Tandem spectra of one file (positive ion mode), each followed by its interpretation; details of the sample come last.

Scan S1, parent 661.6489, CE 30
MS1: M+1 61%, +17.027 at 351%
strong (>30%): 71.085 [C5H11+] 83.085 [C6H11+] 85.101 [C6H13+] 97.101 [C7H13+] 111.117 [C8H15+] 265.252 [C18H33O+] 495.265 551.331
medium (5-30%): 81.070 [C6H9+] 95.085 [C7H11+] 107.085 [C8H11+] 109.101 [C8H13+] 121.101 [C9H13+] 123.117 [C9H15+] 125.096 [C8H13O+] 125.132 [C9H17+] 135.117 [C10H15+] 139.112 [C9H15O+] 149.132 [C11H17+] 153.128 [C10H17O+] 163.148 [C12H19+] 167.144 [C11H19O+] 177.164 [C13H21+] 247.241 [C18H31+] 439.203 496.271 552.332 607.391
Result: The ion is C44H85O3+. This ion alone may not settle the call. Estimated probability 0.94. Elutes at 1213 s.

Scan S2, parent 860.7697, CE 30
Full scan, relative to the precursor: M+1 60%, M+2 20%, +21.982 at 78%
strong (>30%): 325.274 575.502 [C37H67O4+]
medium (5-30%): 95.086 [C7H11+] 107.086 [C8H11+] 109.101 [C8H13+] 121.101 [C9H13+] 135.116 [C10H15+] 184.074 343.675 356.018 561.484 576.503
Result: triacylglycerol; TG 51:3; C54H98O6; [M+NH4]+. Elutes at 1214 s.

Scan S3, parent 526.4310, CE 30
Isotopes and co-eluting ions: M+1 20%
strong (>30%): 89.060 133.086 327.202 [C14H31O8+]
medium (5-30%): 88.112 101.875 102.128 177.112 235.148
Result: The ion is C27H60NO8+. Likely class: Organooxygen compounds. Estimated probability 0.99. Elutes at 1214 s.

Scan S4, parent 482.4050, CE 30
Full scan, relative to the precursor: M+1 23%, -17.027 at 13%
strong (>30%): 89.059 133.086 177.112 283.174 [C12H27O7+]
medium (5-30%): 88.112 102.127 270.870 301.969 412.833
Result: Likely formula C25H52O7 ([M+NH4]+, ion C25H56NO7+). Likely class: Organooxygen compounds. Estimated probability 0.93. Elutes at 1214 s.
Candidates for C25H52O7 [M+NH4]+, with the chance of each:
  CCCCCCCCCCCCCOCCOCCOCCOCCOCCOCCO 0.28
  CCCCCCCCCCCC(C)OCCOCCOCCOCCOCCOCCO (in silico) 0.06
  none of these 0.66

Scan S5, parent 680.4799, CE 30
strong (>30%): 83.085 [C6H11+] 85.101 [C6H13+] 95.085 [C7H11+] 97.101 [C7H13+] 111.116 [C8H15+] 125.132 [C9H17+] 247.242 [C18H31+] 265.252 [C18H33O+]
medium (5-30%): 81.070 [C6H9+] 88.112 93.069 [C7H9+] 107.086 [C8H11+] 109.101 [C8H13+] 121.101 [C9H13+] 123.117 [C9H15+] 125.096 [C8H13O+] 135.116 [C10H15+] 137.132 [C10H17+] 139.112 [C9H15O+] 139.148 [C10H19+] 149.132 [C11H17+] 151.148 [C11H19+] 153.128 [C10H17O+] 163.148 [C12H19+] 177.164 [C13H21+] 283.262 495.266 [C30H40O4P+] 551.330
Result: The ion is C42H67NO4P+. This ion alone may not settle the call. Estimated probability 0.96. Elutes at 1214 s.

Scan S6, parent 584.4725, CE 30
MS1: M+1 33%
strong (>30%): 89.060 [C4H9O2+] 133.086 [C6H13O3+]
medium (5-30%): 66.032 88.112 177.113 371.226 566.293
Result: The ion is C30H66NO9+. Likely class: Organooxygen compounds. Estimated probability 0.97. Elutes at 1215 s.

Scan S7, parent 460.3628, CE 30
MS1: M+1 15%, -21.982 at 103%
strong (>30%): 88.112 102.128 119.085 [C9H11+] 159.065 [C7H11O4+] 383.315 [C23H43O4+ loss of C2H7NO2]
medium (5-30%): 98.986 345.024
Result: The ion is C25H50NO6+. Estimated probability 0.96. Elutes at 1216 s.

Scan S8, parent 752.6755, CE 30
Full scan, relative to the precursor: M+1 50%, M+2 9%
strong (>30%): 88.112 95.085 [C7H11+] 467.410 [C29H55O4+] 507.441 [C32H59O4+] 535.472 [C34H63O4+]
medium (5-30%): 81.070 [C6H9+] 83.085 [C6H11+] 85.101 [C6H13+] 89.115 97.101 [C7H13+] 109.101 [C8H13+] 111.117 [C8H15+] 121.101 [C9H13+] 123.117 [C9H15+] 135.117 [C10H15+] 137.133 [C10H17+] 183.174 [C12H23O+] 211.207 453.395 468.415 479.410 493.425 [C31H57O4+] 495.440 [C31H59O4+] 508.441 509.457 521.458 523.476 536.478
Result: The ion is C46H90NO6+. Likely class: Glycerolipids. Estimated probability 1.00. Elutes at 1216 s.

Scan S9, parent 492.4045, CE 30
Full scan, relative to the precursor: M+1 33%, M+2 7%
strong (>30%): 102.128 [C6H16N+]
medium (5-30%): 88.112 [C5H14N+]
weak (<5%): 60.081
Result: Best ion formula, uncertain: C30H54NO4+. Estimated probability 0.65. Elutes at 1217 s.

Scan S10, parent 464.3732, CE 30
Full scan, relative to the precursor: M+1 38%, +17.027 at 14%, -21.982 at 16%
strong (>30%): 74.096 [C4H12N+] 88.112 [C5H14N+]
medium (5-30%): 102.128 [C6H16N+] 167.123 173.091 280.937 443.256
Result: The ion is C28H50NO4+. Estimated probability 0.98. Elutes at 1217 s.

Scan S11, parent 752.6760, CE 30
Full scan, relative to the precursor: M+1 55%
strong (>30%): 88.112 95.085 [C7H11+] 467.409 [C29H55O4+] 495.441 [C31H59O4+] 507.440 [C32H59O4+] 535.471 [C34H63O4+]
medium (5-30%): 81.070 [C6H9+] 83.086 [C6H11+] 85.101 [C6H13+] 89.115 97.101 [C7H13+] 109.101 [C8H13+] 111.117 [C8H15+] 121.101 [C9H13+] 123.117 [C9H15+] 135.117 [C10H15+] 183.175 [C12H23O+] 211.205 [C14H27O+] 423.347 [C26H47O4+] 479.409 [C30H55O4+] 507.530 508.448 563.505
weak (<5%): 285.246 439.375 493.423 496.447 633.586
Result: The ion is C46H90NO6+. Likely class: Glycerolipids. Estimated probability 1.00. Elutes at 1218 s.

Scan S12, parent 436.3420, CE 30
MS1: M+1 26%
strong (>30%): 149.023 [C8H5O3+]
medium (5-30%): 71.085 [C5H11+] 74.096 81.893 88.112 108.870 159.874 165.869 167.035 175.828
Result: The ion is C26H46NO4+. Likely class: Benzene and substituted derivatives. Estimated probability 1.00. Elutes at 1218 s.

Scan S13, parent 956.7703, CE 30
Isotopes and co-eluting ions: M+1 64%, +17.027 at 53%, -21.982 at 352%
strong (>30%): 105.070 [C8H9+] 117.070 [C9H9+] 119.086 [C9H11+] 121.101 [C9H13+] 131.086 [C10H11+] 145.101 [C11H13+] 147.117 [C11H15+] 201.164 [C15H21+] 353.303 [C22H41O3+] 637.522 [C45H67NO+•]
medium (5-30%): 107.086 [C8H11+] 109.102 [C8H13+] 111.107 157.102 [C12H13+] 171.987 173.133 188.961 191.134 267.212
Result: The ion is C62H102NO6+. Likely class: Glycerolipids. Estimated probability 0.99. Elutes at 1219 s.

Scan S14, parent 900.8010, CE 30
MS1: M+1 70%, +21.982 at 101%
strong (>30%): 102.127 [C6H16N+] 563.507
medium (5-30%): 95.085 [C7H11+] 96.992 [C4HO3+] 293.268 554.222
Result: The ion is C57H106NO6+. Estimated probability 0.90. Elutes at 1219 s.

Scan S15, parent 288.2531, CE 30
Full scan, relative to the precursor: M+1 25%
strong (>30%): 88.075 [C4H10NO+] 106.086 [C4H12NO2+]
medium (5-30%): 113.897 148.923 163.907 201.786 227.201 [C14H27O2+ loss of C2H7NO] 288.253 [precursor]
Result: [M+H]+ of C16H33NO3: Lauryl diethanolamide, CCCCCCCCCCCC(=O)N(CCO)CCO, or an isomer much like it. Likely class: Fatty Acyls. Estimated probability 0.98. Elutes at 1219 s.
Candidates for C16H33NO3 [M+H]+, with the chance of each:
  Lauryl diethanolamide, CCCCCCCCCCCC(=O)N(CCO)CCO 0.16
  none of these 0.84

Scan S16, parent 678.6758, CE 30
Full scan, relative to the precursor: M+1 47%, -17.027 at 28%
strong (>30%): 77.921 81.070 [C6H9+] 83.085 [C6H11+] 88.112 89.023 [C3H5O3+] 95.085 [C7H11+] 97.101 [C7H13+] 102.127 109.101 [C8H13+] 111.117 [C8H15+] 118.123 179.178 251.239 259.751
Result: Best ion formula, uncertain: C44H88NO3+. Estimated probability 0.81. Elutes at 1219 s.

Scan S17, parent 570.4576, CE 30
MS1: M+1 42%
strong (>30%): 89.060 [C4H9O2+] 133.086 [C6H13O3+]
medium (5-30%): 88.112 102.128 177.112 [C8H17O4+] 371.228 [C16H35O9+]
Result: Likely formula C29H60O9 ([M+NH4]+, ion C29H64NO9+). Likely class: Organooxygen compounds. Estimated probability 0.94. Elutes at 1219 s.
Candidates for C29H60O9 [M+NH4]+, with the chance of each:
  CCCCCCCCCCCC(C)OCCOCCOCCOCCOCCOCCOCCOCCO 0.26
  CCCCCCCCCCCCCOCCOCCOCCOCCOCCOCCOCCOCCO 0.14
  CCCCCCCCCCC(CC)OCCOCCOCCOCCOCCOCCOCCOCCO (in silico) 0.04
  CCCCCCC(CCCCCC)OCCOCCOCCOCCOCCOCCOCCOCCO (in silico) 0.03
  none of these 0.53

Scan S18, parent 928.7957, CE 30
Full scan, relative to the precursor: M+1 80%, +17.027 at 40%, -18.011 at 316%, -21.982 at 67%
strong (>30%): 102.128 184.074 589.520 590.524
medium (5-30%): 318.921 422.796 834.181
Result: Unknown. Elutes at 1219 s.

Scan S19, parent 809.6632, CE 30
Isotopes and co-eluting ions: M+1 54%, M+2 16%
strong (>30%): 809.663 [precursor]
medium (5-30%): 89.963 555.440 [C36H59O4+] 583.467 [C36H64NaO4+]
weak (<5%): 95.085 [C7H11+] 97.101 [C7H13+] 109.050 [C3H9O4+] 229.175 452.079 505.431 519.441 [C33H59O4+] 527.409 [C34H55O4+] 533.454 [C32H62NaO4+] 541.422 [C33H58NaO4+] 547.473 [C35H63O4+] 559.474 561.489 569.455 [C37H61O4+]
Result: Likely formula C50H90O6 ([M+Na]+, ion C50H90NaO6+). Likely class: Glycerolipids. Estimated probability 0.97. Elutes at 1219 s.

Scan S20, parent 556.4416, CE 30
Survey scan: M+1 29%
strong (>30%): 88.112 89.060 [C4H9O2+] 133.086 [C6H13O3+] 177.113 [C8H17O4+]
medium (5-30%): 102.127
Result: The ion is C28H62NO9+. Likely class: Organooxygen compounds. Estimated probability 1.00. Elutes at 1219 s.

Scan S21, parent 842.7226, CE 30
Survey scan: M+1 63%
strong (>30%): 91.054 [C7H7+] 93.070 [C7H9+] 95.085 [C7H11+] 96.089 97.101 [C7H13+] 105.070 [C8H9+] 107.085 [C8H11+] 109.101 [C8H13+] 119.086 [C9H11+] 121.101 [C9H13+] 123.117 [C9H15+] 133.101 [C10H13+] 135.117 [C10H15+] 149.133 161.133 [C12H17+] 524.471 548.479 [C35H64O4+•] 549.483 550.492 551.494 558.456 559.462 585.484 586.492 587.493
medium (5-30%): 111.117 [C8H15+] 325.274 584.474
Result: Best ion formula, uncertain: C53H96NO6+. Elutes at 1220 s.

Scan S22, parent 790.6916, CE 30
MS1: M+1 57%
strong (>30%): 95.085 [C7H11+] 493.426 507.439 [C32H59O4+] 533.456 [C34H61O4+] 549.487 [C35H65O4+]
medium (5-30%): 83.085 [C6H11+] 97.101 [C7H13+] 107.085 [C8H11+] 109.101 [C8H13+] 111.117 [C8H15+] 121.101 [C9H13+] 123.117 [C9H15+] 135.117 [C10H15+] 137.133 [C10H17+] 237.222 495.441 [C31H59O4+] 505.424 [C32H57O4+] 506.430 521.457 [C33H61O4+] 523.473 534.460 535.471 [C34H63O4+] 561.489 563.504 [C36H67O4+] 575.507 589.521 603.534 [C39H71O4+]
weak (<5%): 151.148 [C11H19+]
Result: Best ion formula, uncertain: C49H92NO6+. Elutes at 1220 s.

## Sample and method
Organism: Caenorhabditis elegans
Mass spectrometer: Thermo Orbitrap ID-X Tribrid
Study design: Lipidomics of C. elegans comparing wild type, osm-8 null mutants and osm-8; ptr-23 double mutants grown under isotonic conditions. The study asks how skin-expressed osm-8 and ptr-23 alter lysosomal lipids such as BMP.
Run details: medium: NGM plates with OP50, 51 mM NaCl; method: positive mode lipidomics, C18; material: whole worms (day 1 adults); genotype: osm-8(dr170) ptr-23(dr180) double mutant; time: day 1 adult
Title: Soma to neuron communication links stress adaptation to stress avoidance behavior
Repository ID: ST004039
